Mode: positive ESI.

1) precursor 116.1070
mass=74.097; rel=100; assignment=C4H12N+ loss of C2H2O
mass=116.107; rel=64; assignment=C6H14NO+ precursor
mass=74.060; rel=7; assignment=C3H8NO+ loss of C3H6
mass=104.929; rel=5
Composition C6H14NO+; not identified further. Likely class: Carboxylic acids and derivatives. It comes off at 734 s.

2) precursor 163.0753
mass=105.033; rel=100; assignment=C7H5O+ loss of C3H6O
mass=163.075; rel=24; assignment=C10H11O2+ precursor
mass=139.982; rel=11
mass=95.049; rel=4; assignment=C6H7O+ loss of C4H4O
mass=106.037; rel=4
Likely formula C10H10O2 ([M+H]+, ion C10H11O2+). It comes off at 556 s.
Ranked candidates for C10H10O2 [M+H]+: Benzoylacetone, CC(=O)CC(=O)c1ccccc1 0.37; Allyl benzoate, C=CCOC(=O)c1ccccc1 0.23; 1-(7-methoxycyclohepta-1,3,4,6-tetraen-1-yl)ethanone, COC1=CC=C=CC=C1C(C)=O 0.10; none of these 0.30

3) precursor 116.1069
mass=74.097; rel=100; assignment=C4H12N+ loss of C2H2O
mass=116.107; rel=68; assignment=C6H14NO+ precursor
mass=74.060; rel=10; assignment=C3H8NO+ loss of C3H6
Composition C6H14NO+; not identified further. Likely class: Carboxylic acids and derivatives. It comes off at 769 s.

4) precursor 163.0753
mass=105.033; rel=100; assignment=C7H5O+ loss of C3H6O
mass=163.075; rel=22; assignment=C10H11O2+ precursor
mass=139.982; rel=12
mass=113.964; rel=10
mass=140.030; rel=5
mass=106.036; rel=5
mass=131.974; rel=5
mass=140.973; rel=4
mass=116.966; rel=4
mass=90.948; rel=4
mass=55.935; rel=3
mass=72.937; rel=2
mass=111.840; rel=2
Composition C10H11O2+; not identified further. It comes off at 885 s.

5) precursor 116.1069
mass=74.097; rel=100; assignment=C4H12N+ loss of C2H2O
mass=116.107; rel=65; assignment=C6H14NO+ precursor
mass=74.060; rel=8; assignment=C3H8NO+ loss of C3H6
Composition C6H14NO+; not identified further. Likely class: Carboxylic acids and derivatives. It comes off at 800 s.

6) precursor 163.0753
mass=105.033; rel=100; assignment=C7H5O+ loss of C3H6O
mass=163.075; rel=23; assignment=C10H11O2+ precursor
mass=139.982; rel=12
mass=116.966; rel=6
mass=106.037; rel=5
mass=80.945; rel=4
mass=129.970; rel=3
Composition C10H11O2+; not identified further. It comes off at 945 s.
Ranked candidates for C10H10O2 [M+H]+: Allyl benzoate, C=CCOC(=O)c1ccccc1 0.30; Benzoylacetone, CC(=O)CC(=O)c1ccccc1 0.17; none of these 0.53

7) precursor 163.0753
mass=105.033; rel=100; assignment=C7H5O+ loss of C3H6O
mass=163.075; rel=25; assignment=C10H11O2+ precursor
mass=113.964; rel=17
mass=139.982; rel=16
mass=72.937; rel=8
mass=131.974; rel=8
mass=140.029; rel=6
mass=116.966; rel=5
mass=106.037; rel=4
mass=80.945; rel=3
mass=75.872; rel=3
mass=70.895; rel=2
mass=52.069; rel=2
mass=68.086; rel=2
Composition C10H11O2+; not identified further. It comes off at 405 s.

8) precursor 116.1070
mass=74.097; rel=100; assignment=C4H12N+ loss of C2H2O
mass=116.107; rel=64; assignment=C6H14NO+ precursor
mass=74.060; rel=8; assignment=C3H8NO+ loss of C3H6
mass=100.075; rel=4; assignment=C5H10NO+ loss of CH4
mass=101.000; rel=4
Composition C6H14NO+; not identified further. Likely class: Carboxylic acids and derivatives. It comes off at 316 s.

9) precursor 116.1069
mass=74.097; rel=100; assignment=C4H12N+ loss of C2H2O
mass=116.107; rel=68; assignment=C6H14NO+ precursor
mass=74.060; rel=6; assignment=C3H8NO+ loss of C3H6
Composition C6H14NO+; not identified further. Likely class: Carboxylic acids and derivatives. It comes off at 282 s.

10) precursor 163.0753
mass=105.034; rel=100; assignment=C7H5O+ loss of C3H6O
mass=163.075; rel=21; assignment=C10H11O2+ precursor
mass=139.982; rel=13
mass=106.037; rel=6
mass=80.945; rel=4
mass=90.078; rel=3
mass=75.939; rel=3
mass=112.085; rel=3
Composition C10H11O2+; not identified further. It comes off at 526 s.
Ranked candidates for C10H10O2 [M+H]+: Allyl benzoate, C=CCOC(=O)c1ccccc1 0.30; Benzoylacetone, CC(=O)CC(=O)c1ccccc1 0.17; none of these 0.53

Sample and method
Mass spectrometer: Q Exactive
Method: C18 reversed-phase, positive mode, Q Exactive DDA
Run type: blank
Project: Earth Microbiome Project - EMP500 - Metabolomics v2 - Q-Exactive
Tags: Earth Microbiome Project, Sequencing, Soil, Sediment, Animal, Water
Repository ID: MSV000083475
